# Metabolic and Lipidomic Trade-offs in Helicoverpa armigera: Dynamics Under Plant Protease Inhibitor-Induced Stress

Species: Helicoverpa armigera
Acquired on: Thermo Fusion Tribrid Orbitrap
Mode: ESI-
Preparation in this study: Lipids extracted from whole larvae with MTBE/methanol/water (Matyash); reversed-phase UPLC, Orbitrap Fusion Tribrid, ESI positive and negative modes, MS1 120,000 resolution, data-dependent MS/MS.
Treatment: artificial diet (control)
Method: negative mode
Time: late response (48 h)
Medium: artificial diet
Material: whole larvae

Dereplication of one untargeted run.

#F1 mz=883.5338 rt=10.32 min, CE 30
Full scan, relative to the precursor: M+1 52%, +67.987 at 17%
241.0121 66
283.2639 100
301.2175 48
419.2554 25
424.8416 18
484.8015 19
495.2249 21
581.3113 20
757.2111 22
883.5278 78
Head-group and chain ions give phosphatidylinositol: PI 18:0_20:5, C47H81O13P, [M-H]-.
Fragment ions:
m/z 241.0121 C6H10O8P-
m/z 283.2639 C18H35O2-
m/z 301.2175 C20H29O2-
m/z 419.2554 C21H40O6P-
m/z 495.2249 C25H35O10-
m/z 581.3113 C27H50O11P-
m/z 883.5278 precursor

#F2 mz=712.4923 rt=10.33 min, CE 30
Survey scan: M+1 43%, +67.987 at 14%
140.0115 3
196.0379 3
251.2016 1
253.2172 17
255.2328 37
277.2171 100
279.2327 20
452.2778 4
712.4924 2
Level 3: PE 34:3 | C39H72NO8P | [M-H]-.
Fragment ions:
m/z 253.2172 C16H29O2-
m/z 255.2328 C16H31O2-
m/z 277.2171 C18H29O2-
m/z 279.2327 C18H31O2-
m/z 712.4924 precursor

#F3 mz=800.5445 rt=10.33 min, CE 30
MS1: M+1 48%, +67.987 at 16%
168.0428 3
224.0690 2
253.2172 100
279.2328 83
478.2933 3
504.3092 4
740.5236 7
PC 16:1_18:2, C42H78NO8P, [M+HCOO]-; phosphatidylcholine by its class-specific fragments.
Fragment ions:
m/z 253.2172 C16H29O2-
m/z 279.2328 C18H31O2-
m/z 504.3092 C25H47NO7P-
m/z 740.5236 C41H75NO8P- loss of C2H4O2

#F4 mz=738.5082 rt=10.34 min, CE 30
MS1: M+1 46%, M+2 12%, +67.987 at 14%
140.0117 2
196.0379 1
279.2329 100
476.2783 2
Ion C41H73NO8P-, likely [M-H]- of C41H74NO8P; structure open.
Fragment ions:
m/z 279.2329 C18H31O2-

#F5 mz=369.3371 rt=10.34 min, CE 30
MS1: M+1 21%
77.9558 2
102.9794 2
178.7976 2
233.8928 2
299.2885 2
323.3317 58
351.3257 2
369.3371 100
Ion formula C23H45O3-; adduct and structure open.
Fragment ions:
m/z 323.3317 C22H43O- loss of CH2O2
m/z 369.3371 precursor

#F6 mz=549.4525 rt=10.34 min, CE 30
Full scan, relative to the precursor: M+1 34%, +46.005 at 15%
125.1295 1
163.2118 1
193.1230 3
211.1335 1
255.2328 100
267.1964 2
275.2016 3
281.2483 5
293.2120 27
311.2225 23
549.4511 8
Ion formula C34H61O5-; adduct and structure open. Class: Fatty Acyls.
Fragment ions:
m/z 255.2328 C16H31O2-
m/z 281.2483 C18H33O2-
m/z 293.2120 C18H29O3-
m/z 311.2225 C18H31O4-
m/z 549.4511 precursor

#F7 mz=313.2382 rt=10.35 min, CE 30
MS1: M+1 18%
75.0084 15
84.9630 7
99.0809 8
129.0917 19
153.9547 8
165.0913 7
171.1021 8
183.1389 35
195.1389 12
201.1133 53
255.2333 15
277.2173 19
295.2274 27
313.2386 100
Ion formula C18H33O4-; adduct and structure open.
Fragment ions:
m/z 75.0084 C2H3O3-
m/z 99.0809 C6H11O-
m/z 129.0917 C7H13O2-
m/z 165.0913 C10H13O2-
m/z 171.1021 C9H15O3-
m/z 183.1389 C11H19O2-
m/z 195.1389 C12H19O2-
m/z 201.1133 C10H17O4-
m/z 255.2333 C16H31O2- loss of C2H2O2
m/z 277.2173 C18H29O2- loss of 2 H2O
m/z 295.2274 C18H31O3- loss of H2O
m/z 313.2386 precursor

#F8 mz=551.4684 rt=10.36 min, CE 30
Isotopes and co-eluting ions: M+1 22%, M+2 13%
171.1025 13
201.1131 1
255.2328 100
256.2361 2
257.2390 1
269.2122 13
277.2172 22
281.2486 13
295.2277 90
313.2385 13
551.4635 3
Ion formula C34H63O5-; adduct and structure open.
Fragment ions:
m/z 171.1025 C9H15O3-
m/z 255.2328 C16H31O2-
m/z 269.2122 C16H29O3-
m/z 277.2172 C18H29O2-
m/z 281.2486 C18H33O2-
m/z 295.2277 C18H31O3-
m/z 313.2385 C18H33O4-
m/z 551.4635 precursor

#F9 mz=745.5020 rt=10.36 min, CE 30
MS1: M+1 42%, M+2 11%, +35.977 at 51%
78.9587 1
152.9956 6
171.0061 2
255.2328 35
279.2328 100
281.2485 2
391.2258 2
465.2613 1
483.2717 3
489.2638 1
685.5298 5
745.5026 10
[M-H]- of PG 16:0_18:2, C40H75O10P (rule-based lipid annotation). Chain lengths come from the fragments; sn-positions and double-bond positions are open.
Fragment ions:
m/z 152.9956 C3H6O5P-
m/z 255.2328 C16H31O2-
m/z 279.2328 C18H31O2-
m/z 745.5026 precursor

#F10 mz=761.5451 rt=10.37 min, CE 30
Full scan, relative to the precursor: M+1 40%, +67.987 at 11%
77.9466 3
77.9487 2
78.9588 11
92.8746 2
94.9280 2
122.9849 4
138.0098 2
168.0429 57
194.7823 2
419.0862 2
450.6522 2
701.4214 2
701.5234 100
Ion C40H78N2O9P-, likely [M+HCOO]- of C39H77N2O7P; structure open. Class: Sphingolipids.
Fragment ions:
m/z 78.9588 O3P-
m/z 168.0429 C4H11NO4P-
m/z 701.5234 C38H74N2O7P- loss of C2H4O2

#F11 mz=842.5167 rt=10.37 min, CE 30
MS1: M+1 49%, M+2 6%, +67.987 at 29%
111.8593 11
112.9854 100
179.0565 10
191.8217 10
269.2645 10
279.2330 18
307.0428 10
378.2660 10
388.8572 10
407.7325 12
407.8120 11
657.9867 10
Ion formula C42H78NNaO12P-; adduct and structure open. This ion alone may not settle the call.
Fragment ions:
m/z 112.9854 C2H2NaO4-
m/z 179.0565 C6H11O6-
m/z 279.2330 C18H31O2-
m/z 378.2660 C22H36NO4-

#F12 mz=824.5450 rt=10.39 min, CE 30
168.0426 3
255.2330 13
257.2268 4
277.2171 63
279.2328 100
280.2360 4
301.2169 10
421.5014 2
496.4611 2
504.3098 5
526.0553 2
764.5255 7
phosphatidylcholine; PC 18:2_18:3; C44H78NO8P; [M+HCOO]-.
Fragment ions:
m/z 255.2330 C16H31O2-
m/z 277.2171 C18H29O2-
m/z 279.2328 C18H31O2-
m/z 301.2169 C20H29O2-
m/z 504.3098 C25H47NO7P-
m/z 764.5255 C43H75NO8P- loss of C2H4O2

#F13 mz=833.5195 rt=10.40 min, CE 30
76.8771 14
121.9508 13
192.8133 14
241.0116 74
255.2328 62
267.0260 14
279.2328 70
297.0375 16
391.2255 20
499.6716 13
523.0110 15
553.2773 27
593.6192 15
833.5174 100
Fragments are those of a phosphatidylinositol. Mass fits PI 16:0_18:2, C43H79O13P, as [M-H]-.
Fragment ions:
m/z 241.0116 C6H10O8P-
m/z 255.2328 C16H31O2-
m/z 267.0260 C8H12O8P-
m/z 279.2328 C18H31O2-
m/z 297.0375 C9H14O9P-
m/z 553.2773 C25H46O11P-
m/z 833.5174 precursor

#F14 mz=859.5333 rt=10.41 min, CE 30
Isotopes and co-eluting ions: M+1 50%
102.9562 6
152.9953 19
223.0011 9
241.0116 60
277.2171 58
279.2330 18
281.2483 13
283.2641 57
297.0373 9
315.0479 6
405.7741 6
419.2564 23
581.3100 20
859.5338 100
[M-H]- of PI 18:0_18:3, C45H81O13P (rule-based lipid annotation).
Fragment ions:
m/z 152.9953 C3H6O5P-
m/z 223.0011 C6H8O7P-
m/z 241.0116 C6H10O8P-
m/z 277.2171 C18H29O2-
m/z 279.2330 C18H31O2-
m/z 281.2483 C18H33O2-
m/z 283.2641 C18H35O2-
m/z 297.0373 C9H14O9P-
m/z 315.0479 C9H16O10P-
m/z 581.3100 C27H50O11P-
m/z 859.5338 precursor

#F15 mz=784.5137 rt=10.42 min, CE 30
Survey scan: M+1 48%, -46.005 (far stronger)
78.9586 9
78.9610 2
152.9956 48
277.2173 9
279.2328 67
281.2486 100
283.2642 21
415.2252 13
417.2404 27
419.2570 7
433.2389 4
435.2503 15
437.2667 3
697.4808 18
Fragments are those of a phosphatidylserine. Mass fits PS 18:1_18:2, C42H76NO10P, as [M-H]-.
Fragment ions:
m/z 78.9586 O3P-
m/z 152.9956 C3H6O5P-
m/z 277.2173 C18H29O2-
m/z 279.2328 C18H31O2-
m/z 281.2486 C18H33O2-
m/z 283.2642 C18H35O2-
m/z 417.2404 C21H38O6P-
m/z 435.2503 C21H40O7P-
m/z 697.4808 C39H70O8P- loss of C3H5NO2

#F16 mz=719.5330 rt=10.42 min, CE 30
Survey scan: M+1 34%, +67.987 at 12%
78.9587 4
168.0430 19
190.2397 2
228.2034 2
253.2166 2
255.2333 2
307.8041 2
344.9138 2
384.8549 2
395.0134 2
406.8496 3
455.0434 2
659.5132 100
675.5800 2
Lipid: SM 32:1;O2 (C37H75N2O6P, [M+HCOO]-).
Fragment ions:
m/z 78.9587 O3P-
m/z 168.0430 C4H11NO4P-
m/z 659.5132 C36H72N2O6P- loss of C2H4O2

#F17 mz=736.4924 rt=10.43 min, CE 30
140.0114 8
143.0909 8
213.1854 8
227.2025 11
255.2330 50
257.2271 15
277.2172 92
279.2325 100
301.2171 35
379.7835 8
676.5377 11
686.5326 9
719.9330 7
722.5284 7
Fragments are those of a phosphatidylethanolamine. Mass fits PE 36:5, C41H72NO8P, as [M-H]-. Only the total of carbons and double bonds is known.
Fragment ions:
m/z 140.0114 C2H7NO4P-
m/z 213.1854 C13H25O2-
m/z 227.2025 C14H27O2-
m/z 255.2330 C16H31O2-
m/z 257.2271 C19H29-
m/z 277.2172 C18H29O2-
m/z 279.2325 C18H31O2-
m/z 301.2171 C20H29O2-

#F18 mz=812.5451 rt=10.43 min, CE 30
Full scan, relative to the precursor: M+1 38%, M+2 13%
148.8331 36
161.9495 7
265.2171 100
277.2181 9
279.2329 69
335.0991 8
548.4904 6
Ion C44H79NO10P-, likely [M+HCOO]- of C43H78NO8P; structure open.
Fragment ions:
m/z 265.2171 C17H29O2-
m/z 277.2181 C18H29O2-
m/z 279.2329 C18H31O2-
m/z 548.4904 C31H66NO6-

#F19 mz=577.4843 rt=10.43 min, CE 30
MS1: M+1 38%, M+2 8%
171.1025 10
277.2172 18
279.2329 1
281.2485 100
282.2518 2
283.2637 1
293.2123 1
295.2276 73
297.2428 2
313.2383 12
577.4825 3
Ion formula C36H65O5-; adduct and structure open.
Fragment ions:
m/z 171.1025 C9H15O3-
m/z 277.2172 C18H29O2-
m/z 281.2485 C18H33O2-
m/z 295.2276 C18H31O3-
m/z 313.2383 C18H33O4-
m/z 577.4825 precursor

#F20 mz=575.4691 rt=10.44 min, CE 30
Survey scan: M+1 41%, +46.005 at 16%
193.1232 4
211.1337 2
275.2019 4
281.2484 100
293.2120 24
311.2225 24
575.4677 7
Best ion formula, uncertain: C36H63O5-.
Fragment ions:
m/z 281.2484 C18H33O2-
m/z 293.2120 C18H29O3-
m/z 311.2225 C18H31O4-
m/z 575.4677 precursor

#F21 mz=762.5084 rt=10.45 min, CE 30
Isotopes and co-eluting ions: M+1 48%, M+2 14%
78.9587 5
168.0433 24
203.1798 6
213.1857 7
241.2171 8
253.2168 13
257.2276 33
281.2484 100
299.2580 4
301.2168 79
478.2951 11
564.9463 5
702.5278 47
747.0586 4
Ion C43H73NO8P-, likely [M-H]- of C43H74NO8P; structure open. Class: Glycerophospholipids.
Fragment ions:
m/z 78.9587 O3P-
m/z 168.0433 C4H11NO4P-
m/z 203.1798 C15H23-
m/z 213.1857 C13H25O2-
m/z 241.2171 C15H29O2-
m/z 253.2168 C16H29O2-
m/z 257.2276 C19H29-
m/z 281.2484 C18H33O2-
m/z 299.2580 C18H35O3-
m/z 301.2168 C20H29O2-
m/z 478.2951 C23H45NO7P-

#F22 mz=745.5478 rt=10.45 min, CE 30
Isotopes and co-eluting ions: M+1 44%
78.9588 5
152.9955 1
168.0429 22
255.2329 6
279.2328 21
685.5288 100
Fragments are those of a sphingomyelin. Mass fits SM 34:2;O2, C39H77N2O6P, as [M+HCOO]-. Only the total of carbons and double bonds is known.
Fragment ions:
m/z 78.9588 O3P-
m/z 168.0429 C4H11NO4P-
m/z 255.2329 C16H31O2-
m/z 279.2328 C18H31O2-
m/z 685.5288 C38H74N2O6P- loss of C2H4O2

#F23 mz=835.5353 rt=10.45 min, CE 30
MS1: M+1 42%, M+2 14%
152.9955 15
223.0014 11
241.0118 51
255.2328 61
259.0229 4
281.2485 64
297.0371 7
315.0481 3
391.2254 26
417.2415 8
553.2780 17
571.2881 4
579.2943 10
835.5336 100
[M-H]- of PI 16:0_18:1, C43H81O13P (rule-based lipid annotation).
Fragment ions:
m/z 152.9955 C3H6O5P-
m/z 223.0014 C6H8O7P-
m/z 241.0118 C6H10O8P-
m/z 255.2328 C16H31O2-
m/z 259.0229 C6H12O9P-
m/z 281.2485 C18H33O2-
m/z 297.0371 C9H14O9P-
m/z 315.0481 C9H16O10P-
m/z 553.2780 C25H46O11P-
m/z 571.2881 C25H48O12P-
m/z 579.2943 C27H48O11P-
m/z 835.5336 precursor

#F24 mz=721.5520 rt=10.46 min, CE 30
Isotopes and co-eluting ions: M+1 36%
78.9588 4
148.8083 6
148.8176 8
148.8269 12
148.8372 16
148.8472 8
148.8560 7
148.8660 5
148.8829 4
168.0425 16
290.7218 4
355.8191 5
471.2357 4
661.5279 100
Fragments are those of a sphingomyelin. Mass fits SM 32:0;O2, C37H77N2O6P, as [M+HCOO]-.
Fragment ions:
m/z 78.9588 O3P-
m/z 168.0425 C4H11NO4P-
m/z 661.5279 C36H74N2O6P- loss of C2H4O2

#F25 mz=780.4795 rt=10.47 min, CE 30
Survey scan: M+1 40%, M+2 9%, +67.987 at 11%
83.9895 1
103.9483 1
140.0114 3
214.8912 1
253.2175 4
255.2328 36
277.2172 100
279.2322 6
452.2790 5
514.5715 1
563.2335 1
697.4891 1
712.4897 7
Lipid PE 34:3 (C39H72NO8P, [M-H+HCOONa]-); chains and positions are not fixed. This ion alone may not settle the call.
Fragment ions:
m/z 253.2175 C16H29O2-
m/z 255.2328 C16H31O2-
m/z 277.2172 C18H29O2-

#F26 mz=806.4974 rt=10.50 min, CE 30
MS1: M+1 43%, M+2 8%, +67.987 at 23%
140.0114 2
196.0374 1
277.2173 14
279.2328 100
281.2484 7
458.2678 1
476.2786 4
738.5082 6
Lipid PE 36:4 (C41H74NO8P, [M-H+HCOONa]-); chains and positions are not fixed. This ion alone may not settle the call.
Fragment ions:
m/z 277.2173 C18H29O2-
m/z 279.2328 C18H31O2-
m/z 281.2484 C18H33O2-

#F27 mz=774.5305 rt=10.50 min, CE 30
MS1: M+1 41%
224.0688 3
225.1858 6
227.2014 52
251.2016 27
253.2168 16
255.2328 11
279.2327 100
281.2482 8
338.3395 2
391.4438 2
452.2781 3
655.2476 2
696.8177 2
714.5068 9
Level 3: PC 14:0_18:2 | C40H76NO8P | [M+HCOO]-.
Fragment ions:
m/z 225.1858 C14H25O2-
m/z 227.2014 C14H27O2-
m/z 251.2016 C16H27O2-
m/z 253.2168 C16H29O2-
m/z 255.2328 C16H31O2-
m/z 279.2327 C18H31O2-
m/z 281.2482 C18H33O2-
m/z 714.5068 C39H73NO8P- loss of C2H4O2

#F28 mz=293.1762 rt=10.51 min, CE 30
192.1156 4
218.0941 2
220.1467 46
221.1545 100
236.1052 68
Ion C17H25O4-, likely [M-H]- of C17H26O4; structure open.
Structure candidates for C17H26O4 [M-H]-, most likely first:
CC(C)(C)C1=CC(O)(CCC(=O)O)C=C(C(C)(C)C)C1=O 36%
CCOC(=O)C1=CC(O)(C(C)(C)C)C(=O)C(C(C)(C)C)=C1 4%
(3,5-ditert-butyl-4-hydroxyphenyl) 3-hydroxypropanoate, CC(C)(C)c1cc(OC(=O)CCO)cc(C(C)(C)C)c1O 4%
not listed 56%
Fragment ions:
m/z 220.1467 C14H20O2-•
m/z 221.1545 C14H21O2- loss of C3H4O2
m/z 236.1052 C13H16O4-•

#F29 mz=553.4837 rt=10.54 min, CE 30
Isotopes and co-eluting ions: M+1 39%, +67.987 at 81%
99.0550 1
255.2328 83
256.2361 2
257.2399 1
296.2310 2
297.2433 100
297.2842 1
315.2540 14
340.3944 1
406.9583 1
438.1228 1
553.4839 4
Ion formula C34H65O5-; adduct and structure open.
Fragment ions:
m/z 255.2328 C16H31O2-
m/z 297.2433 C18H33O3-
m/z 315.2540 C18H35O4-
m/z 553.4839 precursor

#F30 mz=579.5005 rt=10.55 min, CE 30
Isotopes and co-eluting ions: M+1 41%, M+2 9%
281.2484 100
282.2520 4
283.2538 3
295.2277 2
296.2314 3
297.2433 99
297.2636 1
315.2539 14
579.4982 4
Ion formula C36H67O5-; adduct and structure open.
Fragment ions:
m/z 281.2484 C18H33O2-
m/z 297.2433 C18H33O3-
m/z 315.2539 C18H35O4-
m/z 579.4982 precursor

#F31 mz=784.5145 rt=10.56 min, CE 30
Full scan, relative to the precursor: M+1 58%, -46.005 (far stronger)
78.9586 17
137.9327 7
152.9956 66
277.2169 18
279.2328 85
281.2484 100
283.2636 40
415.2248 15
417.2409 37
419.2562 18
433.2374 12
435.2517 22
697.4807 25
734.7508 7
phosphatidylserine; PS 18:1_18:2; C42H76NO10P; [M-H]-.
Fragment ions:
m/z 78.9586 O3P-
m/z 152.9956 C3H6O5P-
m/z 277.2169 C18H29O2-
m/z 279.2328 C18H31O2-
m/z 281.2484 C18H33O2-
m/z 283.2636 C18H35O2-
m/z 415.2248 C21H36O6P-
m/z 433.2374 C21H38O7P-
m/z 435.2517 C21H40O7P-
m/z 697.4807 C39H70O8P- loss of C3H5NO2

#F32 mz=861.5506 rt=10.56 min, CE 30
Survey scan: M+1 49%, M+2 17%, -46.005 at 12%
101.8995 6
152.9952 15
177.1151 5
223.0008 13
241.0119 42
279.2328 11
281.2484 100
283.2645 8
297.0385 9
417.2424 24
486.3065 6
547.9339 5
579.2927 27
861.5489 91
Level 3: PI 18:1_18:1 | C45H83O13P | [M-H]-. Chain lengths come from the fragments; sn-positions and double-bond positions are open.
Fragment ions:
m/z 152.9952 C3H6O5P-
m/z 223.0008 C6H8O7P-
m/z 241.0119 C6H10O8P-
m/z 279.2328 C18H31O2-
m/z 281.2484 C18H33O2-
m/z 283.2645 C18H35O2-
m/z 579.2927 C27H48O11P-
m/z 861.5489 precursor

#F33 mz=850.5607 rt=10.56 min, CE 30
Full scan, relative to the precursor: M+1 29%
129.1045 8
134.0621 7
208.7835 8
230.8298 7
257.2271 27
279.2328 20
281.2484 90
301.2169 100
Ion C47H81NO10P-, likely [M+HCOO]- of C46H80NO8P; structure open.
Fragment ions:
m/z 257.2271 C19H29-
m/z 279.2328 C18H31O2-
m/z 281.2484 C18H33O2-
m/z 301.2169 C20H29O2-
